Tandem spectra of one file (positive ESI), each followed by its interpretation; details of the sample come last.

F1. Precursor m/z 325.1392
69.071; 112 (C5H9+) | 70.066; 139 (C4H8N+) | 72.082; 370 (C4H10N+) | 86.097; 85 (C5H12N+) | 97.065; 73 (C6H9O+)
98.061; 63 (C5H8NO+) | 112.040; 1000 (C5H6NO2+) | 116.071; 260 (C5H10NO2+) | 118.087; 379 (C5H12NO2+) | 120.081; 66 (C8H10N+)
150.092; 586 (C9H12NO+) | 166.086; 124 (C9H12NO2+) | 168.139; 136 (C10H18NO+) | 176.071; 96 (C10H10NO2+) | 182.118; 66 (C10H16NO2+)
211.145; 297 (C11H19N2O2+) | 261.160; 79 | 279.135; 114 (C14H19N2O4+ loss of CH2O2) | 279.171; 213 | 285.056; 82
307.130; 62 (C15H19N2O5+ loss of H2O) | 307.166; 146
Assignment: C15H21N2O6+; most likely C15H20N2O6 as [M+H]+. No structure assigned. (p = 0.82). Eluted at 7.8 min.

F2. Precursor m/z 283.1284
70.066; 38 | 81.034; 79 (C5H5O+) | 84.045; 88 (C4H6NO+) | 86.097; 45 (C5H12N+) | 88.040; 83 (C3H6NO2+)
121.029; 65 (C7H5O2+) | 137.060; 36 | 144.102; 1000 (C7H14NO2+) | 154.087; 55 (C8H12NO2+) | 171.077; 45 (C7H11N2O3+)
177.103; 172 (C10H13N2O+) | 181.062; 44 (C8H9N2O3+) | 183.113; 42 (C9H15N2O2+) | 187.072; 80 (C7H11N2O4+ loss of C6H8O) | 193.098; 38
195.113; 377 (C10H15N2O2+ loss of C3H4O3) | 199.072; 77 (C8H11N2O4+ loss of C5H8O) | 209.130; 40 (C11H17N2O2+ loss of C2H2O3) | 237.125; 97 (C12H17N2O3+ loss of CH2O2) | 255.135; 102 (C12H19N2O4+ loss of CO)
265.120; 37 | 265.156; 134
Assignment: Ion formula C13H19N2O5+; adduct and structure open. (p = 0.97). Eluted at 7.9 min.

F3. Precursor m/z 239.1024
70.066; 59 (C4H8N+) | 89.060; 61 (C4H9O2+) | 98.061; 118 (C5H8NO+) | 114.092; 86 (C6H12NO+) | 116.071; 46 (C5H10NO2+)
126.056; 265 (C6H8NO2+) | 135.092; 63 (C8H11N2+) | 151.087; 271 (C8H11N2O+ loss of C3H4O3) | 151.124; 57 (C9H15N2+ loss of C2O4) | 177.103; 346 (C10H13N2O+ loss of CH2O3)
179.082; 479 (C9H11N2O2+ loss of C2H4O2) | 182.117; 57 | 193.098; 41 (C10H13N2O2+ loss of CH2O2) | 193.135; 113 | 194.082; 231 (C10H12NO3+ loss of CH3NO)
195.113; 1000 (C10H15N2O2+ loss of CO2) | 197.093; 191 (C9H13N2O3+ loss of C2H2O) | 212.092; 49 (C10H14NO4+ loss of HCN) | 221.045; 44 | 221.130; 56
221.166; 151 | 239.106; 299 (C11H15N2O4+ precursor)
Assignment: C11H15N2O4+; most likely C11H14N2O4 as [M+H]+. No structure assigned. (p = 0.83). Eluted at 7.9 min.

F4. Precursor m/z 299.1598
70.066; 198 (C4H8N+) | 72.082; 282 (C4H10N+) | 81.034; 176 (C5H5O+) | 86.097; 311 (C5H12N+) | 138.092; 170 (C8H12NO+)
140.071; 217 (C7H10NO2+) | 154.087; 766 (C8H12NO2+) | 158.118; 216 (C8H16NO2+) | 168.066; 170 (C8H10NO3+) | 175.124; 227 (C11H15N2+)
177.103; 116 (C10H13N2O+) | 179.119; 1000 (C10H15N2O+) | 182.118; 241 (C10H16NO2+) | 203.119; 207 (C12H15N2O+ loss of C2H8O4) | 211.109; 110 (C10H15N2O3+ loss of C4H8O2)
221.129; 999 (C12H17N2O2+ loss of C2H6O3) | 239.140; 138 (C12H19N2O3+ loss of C2H4O2) | 253.155; 173 (C13H21N2O3+ loss of CH2O2) | 263.141; 107 (C14H19N2O3+ loss of 2 H2O) | 281.151; 268 (C14H21N2O4+ loss of H2O)
281.187; 111 | 282.137; 177
Assignment: Ion formula C14H23N2O5+; adduct and structure open. (p = 0.99). Eluted at 7.9 min.

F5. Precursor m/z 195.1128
70.066; 90 (C4H8N+) | 89.060; 13 | 98.061; 52 (C5H8NO+ loss of C5H7NO) | 99.064; 36 | 113.964; 9
123.092; 9 (C7H11N2+ loss of C3H4O2) | 126.056; 7 (C6H8NO2+ loss of C4H7N) | 127.059; 10 | 135.092; 40 (C8H11N2+ loss of C2H4O2) | 147.092; 21 (C9H11N2+ loss of CH4O2)
149.072; 8 (C8H9N2O+ loss of C2H6O) | 149.108; 76 (C9H13N2+ loss of CH2O2) | 150.092; 6 | 151.087; 5 | 153.055; 86
159.092; 16 (C10H11N2+ loss of 2 H2O) | 165.103; 7 (C9H13N2O+ loss of CH2O) | 177.055; 16 | 177.074; 9 | 177.103; 170 (C10H13N2O+ loss of H2O)
178.087; 9 (C10H12NO2+ loss of NH3) | 195.113; 1000 (C10H15N2O2+ precursor)
Assignment: Ion formula C10H15N2O2+; adduct and structure open. (p = 0.99). Eluted at 7.9 min.
Ranked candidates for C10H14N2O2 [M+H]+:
0.28 O=C1C2CCCN2C(=O)C2CCCN12
0.06 Laccarin, CC(O)=C1C(O)=NC2C1=NCCC2C
0.66 none of these

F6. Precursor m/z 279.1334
70.066; 187 (C4H8N+) | 84.045; 21 | 86.061; 27 | 86.097; 67 (C5H12N+) | 120.081; 1000 (C8H10N+)
121.029; 22 | 132.102; 35 | 139.040; 26 | 147.045; 50 (C9H7O2+) | 191.057; 21
202.086; 22 | 220.098; 38 | 234.113; 43 (C13H16NO3+ loss of CH3NO) | 244.099; 25 | 261.074; 20
261.125; 25 | 262.108; 116 (C14H16NO4+ loss of NH3) | 279.137; 82 (C14H19N2O4+ precursor)
Assignment: Ion formula C14H19N2O4+; adduct and structure open. (p = 0.99). Eluted at 7.9 min.

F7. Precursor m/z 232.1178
69.071; 97 (C5H9+) | 70.066; 248 (C4H8N+) | 72.082; 314 (C4H10N+) | 74.061; 76 (C3H8NO+) | 81.034; 71 (C5H5O+)
86.097; 1000 (C5H12N+) | 88.076; 79 (C4H10NO+) | 100.040; 125 (C4H6NO2+) | 101.024; 242 (C4H5O3+) | 101.060; 72 (C5H9O2+)
132.103; 139 (C6H14NO2+) | 144.103; 143 (C7H14NO2+ loss of C3H4O3) | 158.118; 344 (C8H16NO2+ loss of C2H2O3) | 168.103; 293 (C9H14NO2+ loss of CH2O2 + H2O) | 186.092; 79
186.113; 333 (C9H16NO3+ loss of CH2O2) | 186.149; 87 | 190.107; 61 (C8H16NO4+ loss of C2H2O) | 204.103; 59 | 214.108; 359 (C10H16NO4+ loss of H2O)
214.134; 148 | 232.119; 201 (C10H18NO5+ precursor)
Assignment: Ion formula C10H18NO5+; adduct and structure open. Likely class: Carboxylic acids and derivatives. (p = 1.00). Eluted at 8.0 min.

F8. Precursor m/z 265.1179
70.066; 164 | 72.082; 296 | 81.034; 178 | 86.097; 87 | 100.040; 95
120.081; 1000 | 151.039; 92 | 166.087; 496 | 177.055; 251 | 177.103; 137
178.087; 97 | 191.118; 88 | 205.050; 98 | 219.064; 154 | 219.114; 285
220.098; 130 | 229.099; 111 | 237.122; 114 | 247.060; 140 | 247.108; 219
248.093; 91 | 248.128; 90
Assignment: Unknown. Eluted at 8.0 min.

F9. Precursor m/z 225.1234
70.066; 21 | 113.071; 27 | 141.066; 43 (C6H9N2O2+ loss of C5H8O) | 147.092; 453 (C9H11N2+ loss of C2H6O3) | 165.103; 1000 (C9H13N2O+ loss of C2H4O2)
166.106; 31 | 183.113; 50 (C9H15N2O2+ loss of C2H2O) | 197.129; 25 | 207.114; 66 (C11H15N2O2+ loss of H2O) | 225.124; 164 (C11H17N2O3+ precursor)
Assignment: Ion formula C11H17N2O3+; adduct and structure open. (p = 1.00). Eluted at 8.0 min.

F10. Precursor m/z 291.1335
70.066; 52 (C4H8N+) | 81.034; 98 (C5H5O+) | 86.097; 58 (C5H12N+) | 97.029; 116 (C5H5O2+) | 109.029; 1000 (C6H5O2+)
120.081; 150 (C8H10N+) | 125.048; 48 | 163.124; 70 (C10H15N2+) | 177.055; 114 (C10H9O3+) | 213.103; 67 (C13H13N2O+ loss of C2H6O3)
214.087; 51 (C13H12NO2+ loss of C2H7NO2) | 231.114; 163 (C13H15N2O2+ loss of C2H4O2) | 243.113; 55 | 244.097; 65 (C14H14NO3+ loss of CH5NO) | 245.100; 73
245.129; 51 (C14H17N2O2+ loss of CH2O2) | 246.113; 150 (C14H16NO3+ loss of CH3NO) | 256.097; 48 (C15H14NO3+ loss of H2O + NH3) | 259.117; 58 | 273.124; 325 (C15H17N2O3+ loss of H2O)
274.109; 62 (C15H16NO4+ loss of NH3) | 291.136; 775 (C15H19N2O4+ precursor)
Assignment: Ion formula C15H19N2O4+; adduct and structure open. (p = 0.99). Eluted at 8.0 min.

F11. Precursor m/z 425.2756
70.066; 737 (C4H8N+) | 72.082; 363 (C4H10N+) | 86.097; 661 (C5H12N+) | 102.056; 87 (C4H8NO2+) | 110.072; 99 (C5H8N3+)
116.071; 544 (C5H10NO2+) | 132.066; 183 (C5H10NO3+) | 152.034; 87 (C7H6NO3+) | 156.077; 141 (C6H10N3O2+) | 169.134; 397 (C9H17N2O+)
183.113; 140 (C9H15N2O2+) | 183.150; 88 (C10H19N2O+) | 197.129; 1000 (C10H17N2O2+) | 211.145; 103 (C11H19N2O2+) | 215.140; 452 (C10H19N2O3+)
229.156; 156 (C11H21N2O3+) | 263.125; 98 | 266.150; 93 | 310.212; 83 | 341.154; 112
362.131; 156 | 365.172; 144
Assignment: C21H37N4O5+; most likely C21H36N4O5 as [M+H]+. No structure assigned. (p = 0.97). Eluted at 8.0 min.

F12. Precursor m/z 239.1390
70.066; 71 (C4H8N+) | 84.045; 75 (C4H6NO+) | 89.060; 103 | 98.061; 82 (C5H8NO+) | 114.092; 116 (C6H12NO+)
126.055; 628 (C6H8NO2+) | 135.092; 107 (C8H11N2+) | 149.108; 86 (C9H13N2+ loss of C3H6O3) | 151.087; 425 (C8H11N2O+ loss of C4H8O2) | 152.095; 267 (C8H12N2O+•)
161.108; 88 (C10H13N2+ loss of C2H6O3) | 177.103; 411 (C10H13N2O+ loss of C2H6O2) | 179.083; 70 (C9H11N2O2+ loss of C3H8O) | 179.119; 288 (C10H15N2O+ loss of C2H4O2) | 182.118; 286 (C10H16NO2+ loss of C2H3NO)
193.098; 121 (C10H13N2O2+ loss of C2H6O) | 193.134; 87 (C11H17N2O+ loss of CH2O2) | 194.117; 62 | 195.113; 839 (C10H15N2O2+ loss of C2H4O) | 199.145; 116
221.129; 154 (C12H17N2O2+ loss of H2O) | 239.140; 1000 (C12H19N2O3+ precursor)
Assignment: Ion formula C12H19N2O3+; adduct and structure open. (p = 0.99). Eluted at 8.0 min.

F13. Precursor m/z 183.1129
70.066; 55 (C4H8N+) | 113.964; 15 | 123.092; 90 (C7H11N2+ loss of C2H4O2) | 135.092; 112 (C8H11N2+ loss of CH4O2) | 139.087; 30 (C7H11N2O+ loss of C2H4O)
165.103; 671 (C9H13N2O+ loss of H2O) | 183.113; 1000 (C9H15N2O2+ precursor)
Assignment: Ion formula C9H15N2O2+; adduct and structure open. (p = 0.99). Eluted at 8.0 min.

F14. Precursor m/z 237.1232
69.071; 54 (C5H9+) | 84.045; 119 (C4H6NO+) | 84.082; 71 (C5H10N+) | 98.097; 303 (C6H12N+) | 108.045; 56 (C6H6NO+)
120.081; 88 (C8H10N+) | 137.108; 72 (C8H13N2+) | 148.113; 116 (C10H14N+ loss of C2H3NO3) | 163.087; 188 (C9H11N2O+ loss of C3H6O2) | 166.087; 61 (C9H12NO2+ loss of C3H5NO)
169.062; 57 (C7H9N2O3+ loss of C5H8) | 177.055; 70 (C10H9O3+ loss of C2H8N2) | 177.103; 295 (C10H13N2O+ loss of C2H4O2) | 181.134; 107 (C10H17N2O+ loss of C2O2) | 191.086; 132
191.121; 54 | 192.066; 69 (C10H10NO3+ loss of C2H7N) | 192.103; 94 (C11H14NO2+ loss of CH3NO) | 195.114; 75 (C10H15N2O2+ loss of C2H2O) | 209.129; 159 (C11H17N2O2+ loss of CO)
219.065; 129 | 237.125; 1000 (C12H17N2O3+ precursor)
Assignment: Ion formula C12H17N2O3+; adduct and structure open. (p = 0.99). Eluted at 8.1 min.

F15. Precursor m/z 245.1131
69.071; 21 | 70.066; 1000 (C4H8N+) | 86.097; 591 (C5H12N+) | 120.081; 68 (C8H10N+) | 132.066; 26
132.102; 37 | 148.061; 26 | 203.071; 44 | 217.134; 27 | 227.132; 24
Assignment: Ion formula C10H17N2O5+; adduct and structure open. Possibly formed in the source. (p = 1.00). Eluted at 8.1 min.

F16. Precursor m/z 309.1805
69.034; 45 (C4H5O+) | 70.066; 30 | 74.061; 52 (C3H8NO+) | 81.034; 21 | 85.029; 21
86.097; 26 | 96.045; 57 (C5H6NO+) | 97.029; 49 (C5H5O2+) | 115.039; 31 | 116.071; 31
120.081; 111 (C8H10N+) | 124.076; 28 | 145.029; 86 (C9H5O2+) | 166.087; 96 (C9H12NO2+) | 169.134; 28
177.055; 1000 (C10H9O3+) | 178.059; 53 | 221.079; 101 | 309.183; 319 (C16H25N2O4+ precursor)
Assignment: Tentative composition C16H25N2O4+. This ion alone may not settle the call. (p = 0.68). Eluted at 8.1 min.

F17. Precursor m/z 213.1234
61.029; 17 (C2H5O2+) | 70.066; 307 (C4H8N+) | 71.069; 26 | 72.082; 43 (C4H10N+) | 86.097; 236 (C5H12N+)
87.100; 47 | 116.071; 74 (C5H10NO2+ loss of C5H7NO) | 123.092; 16 | 135.092; 219 (C8H11N2+ loss of C2H6O3) | 147.092; 16
149.108; 73 (C9H13N2+ loss of CH2O2 + H2O) | 151.087; 30 (C8H11N2O+ loss of C2H6O2) | 159.092; 14 | 165.103; 35 (C9H13N2O+ loss of CH4O2) | 177.103; 426 (C10H13N2O+ loss of 2 H2O)
178.106; 16 | 183.150; 14 | 185.071; 43 | 185.154; 44 | 195.113; 363 (C10H15N2O2+ loss of H2O)
196.116; 14 | 213.124; 1000 (C10H17N2O3+ precursor)
Assignment: Ion formula C10H17N2O3+; adduct and structure open. Possibly formed in the source. (p = 1.00). Eluted at 8.1 min.

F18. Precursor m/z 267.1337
70.066; 79 (C4H8N+) | 72.081; 56 (C4H10N+) | 86.097; 201 (C5H12N+) | 126.092; 324 (C7H12NO+) | 147.092; 64 (C9H11N2+)
149.108; 205 (C9H13N2+) | 154.048; 199 | 154.087; 804 (C8H12NO2+) | 159.092; 815 (C10H11N2+) | 168.066; 64 (C8H10NO3+ loss of C5H9NO)
177.103; 1000 (C10H13N2O+ loss of C3H6O3) | 178.106; 49 | 181.098; 134 (C9H13N2O2+ loss of C4H6O2) | 193.134; 54 (C11H17N2O+ loss of C2H2O3) | 203.083; 260 (C11H11N2O2+ loss of C2H8O2)
221.129; 85 (C12H17N2O2+ loss of CH2O2) | 222.113; 80 (C12H16NO3+ loss of CH3NO) | 239.141; 73 (C12H19N2O3+ loss of CO) | 239.176; 154 | 249.087; 152
249.124; 175 (C13H17N2O3+ loss of H2O) | 267.134; 622 (C13H19N2O4+ precursor)
Assignment: Ion formula C13H19N2O4+; adduct and structure open. (p = 0.99). Eluted at 8.1 min.

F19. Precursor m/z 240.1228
60.029; 13 | 60.045; 11 (C2H6NO+) | 69.071; 12 (C5H9+) | 70.066; 18 (C4H8N+) | 84.045; 15 (C4H6NO+)
86.097; 10 (C5H12N+) | 126.055; 109 (C6H8NO2+) | 128.071; 7 | 140.035; 8 (C6H6NO3+) | 144.102; 12 (C7H14NO2+ loss of C5H4O2)
166.123; 7 | 167.042; 6 | 176.108; 6 | 180.102; 15 (C10H14NO2+ loss of C2H4O2) | 180.122; 18
194.082; 8 (C10H12NO3+ loss of C2H6O) | 194.118; 160 (C11H16NO2+ loss of CH2O2) | 213.103; 40 | 222.092; 17 | 222.113; 188 (C12H16NO3+ loss of H2O)
223.114; 6 | 240.123; 1000 (C12H18NO4+ precursor)
Assignment: C12H18NO4+; most likely C12H17NO4 as [M+H]+. No structure assigned. (p = 0.94). Eluted at 8.2 min.

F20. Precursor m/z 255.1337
72.082; 181 (C4H10N+) | 86.097; 68 (C5H12N+) | 110.061; 94 (C6H8NO+) | 135.092; 143 (C8H11N2+) | 142.050; 77 (C6H8NO3+)
147.092; 85 (C9H11N2+) | 149.108; 117 (C9H13N2+) | 151.087; 42 (C8H11N2O+) | 152.107; 54 (C9H14NO+) | 159.092; 77 (C10H11N2+ loss of C2H8O4)
163.075; 44 (C10H11O2+ loss of C2H8N2O2) | 165.103; 139 (C9H13N2O+ loss of C3H6O3) | 177.103; 1000 (C10H13N2O+ loss of C2H6O3) | 177.139; 149 (C11H17N2+ loss of CH2O4) | 195.113; 655 (C10H15N2O2+ loss of C2H4O2)
209.130; 71 (C11H17N2O2+ loss of CH2O2) | 213.124; 117 (C10H17N2O3+ loss of C2H2O) | 219.150; 191 | 237.102; 162 | 237.125; 689 (C12H17N2O3+ loss of H2O)
237.161; 271 | 255.137; 322 (C12H19N2O4+ precursor)
Assignment: Ion formula C12H19N2O4+; adduct and structure open. (p = 1.00). Eluted at 8.2 min.

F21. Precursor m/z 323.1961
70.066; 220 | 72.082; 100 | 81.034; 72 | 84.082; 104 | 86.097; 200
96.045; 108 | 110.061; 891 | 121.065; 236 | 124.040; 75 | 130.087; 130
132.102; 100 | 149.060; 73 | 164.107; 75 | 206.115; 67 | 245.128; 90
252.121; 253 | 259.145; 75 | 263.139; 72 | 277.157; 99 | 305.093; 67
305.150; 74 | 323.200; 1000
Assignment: Unassigned. Eluted at 8.2 min.

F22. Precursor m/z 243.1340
70.066; 96 (C4H8N+) | 86.097; 382 (C5H12N+) | 102.056; 105 (C4H8NO2+) | 106.993; 62 | 112.113; 54 (C7H14N+)
113.072; 342 (C5H9N2O+) | 120.081; 62 (C8H10N+) | 125.003; 70 | 130.008; 81 | 141.066; 1000 (C6H9N2O2+)
144.102; 591 (C7H14NO2+ loss of C4H5NO2) | 148.019; 51 | 161.003; 229 | 169.134; 497 (C9H17N2O+ loss of C2H2O3) | 185.040; 60
193.065; 62 | 197.129; 393 (C10H17N2O2+ loss of CH2O2) | 198.092; 118 | 203.050; 371 | 215.070; 57
221.061; 159 | 225.125; 65 (C11H17N2O3+ loss of H2O)
Assignment: Ion formula C11H19N2O4+; adduct and structure open. (p = 1.00). Eluted at 8.2 min.

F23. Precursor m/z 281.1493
70.066; 25 (C4H8N+) | 86.097; 27 (C5H12N+) | 116.071; 21 (C5H10NO2+) | 138.092; 45 (C8H12NO+) | 161.108; 25 (C10H13N2+)
168.066; 28 (C8H10NO3+) | 175.124; 89 (C11H15N2+) | 178.059; 21 | 182.082; 24 (C9H12NO3+ loss of C5H9NO) | 189.103; 22 (C11H13N2O+ loss of C3H8O3)
193.106; 38 | 193.134; 29 (C11H17N2O+ loss of C3H4O3) | 194.106; 26 (C10H14N2O2+•) | 195.113; 34 (C10H15N2O2+ loss of C4H6O2) | 203.118; 192 (C12H15N2O+ loss of C2H6O3)
217.135; 28 (C13H17N2O+ loss of CH2O2 + H2O) | 221.129; 171 (C12H17N2O2+ loss of C2H4O2) | 235.145; 68 (C13H19N2O2+ loss of CH2O2) | 245.129; 104 (C14H17N2O2+ loss of 2 H2O) | 253.155; 21 (C13H21N2O3+ loss of CO)
263.140; 147 (C14H19N2O3+ loss of H2O) | 281.152; 1000 (C14H21N2O4+ precursor)
Assignment: Ion formula C14H21N2O4+; adduct and structure open. (p = 0.97). Eluted at 8.2 min.

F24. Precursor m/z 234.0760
81.034; 361 (C5H5O+) | 86.097; 46 | 120.081; 34 | 125.024; 41 (C6H5O3+) | 125.060; 144 (C7H9O2+)
126.055; 283 (C6H8NO2+) | 136.040; 122 (C7H6NO2+ loss of C5H6O2) | 138.035; 132 | 140.035; 37 | 154.050; 1000 (C7H8NO3+ loss of C5H4O)
174.035; 57 | 175.039; 54 (C10H7O3+ loss of C2H5NO) | 188.071; 200 (C11H10NO2+ loss of CH2O2) | 188.108; 44 | 192.102; 44
206.081; 500 (C11H12NO3+ loss of CO) | 206.118; 36 | 216.082; 415 | 216.103; 127 | 217.050; 40 (C12H9O4+ loss of NH3)
230.071; 40 | 234.077; 779 (C12H12NO4+ precursor)
Assignment: C12H12NO4+; most likely C12H11NO4 as [M+H]+. No structure assigned. (p = 0.97). Eluted at 8.2 min.

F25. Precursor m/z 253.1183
70.066; 151 (C4H8N+) | 112.076; 61 (C6H10NO+) | 124.076; 29 | 128.107; 1000 (C7H14NO+) | 140.071; 60 (C7H10NO2+)
147.092; 101 (C9H11N2+) | 149.108; 69 (C9H13N2+) | 152.107; 58 (C9H14NO+) | 154.087; 44 (C8H12NO2+ loss of C4H5NO2) | 165.103; 636 (C9H13N2O+ loss of C3H4O3)
166.108; 36 | 180.102; 35 | 193.098; 55 (C10H13N2O2+ loss of C2H4O2) | 207.115; 57 (C11H15N2O2+ loss of CH2O2) | 209.129; 104 (C11H17N2O2+ loss of CO2)
225.123; 34 | 225.160; 113 | 226.108; 105 (C11H16NO4+ loss of HCN) | 230.071; 69 | 235.109; 66 (C12H15N2O3+ loss of H2O)
248.081; 34 | 253.120; 363 (C12H17N2O4+ precursor)
Assignment: C12H17N2O4+; most likely C12H16N2O4 as [M+H]+. No structure assigned. (p = 0.83). Eluted at 8.2 min.

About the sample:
Source given for the study: cereal vinegar sediment (food)
Mass spectrometer: Q Exactive HF-X
Material: cereal vinegar sediment
Method: positive mode, HSS T3, Q Exactive HF-X
Extract: 80% methanol
Title: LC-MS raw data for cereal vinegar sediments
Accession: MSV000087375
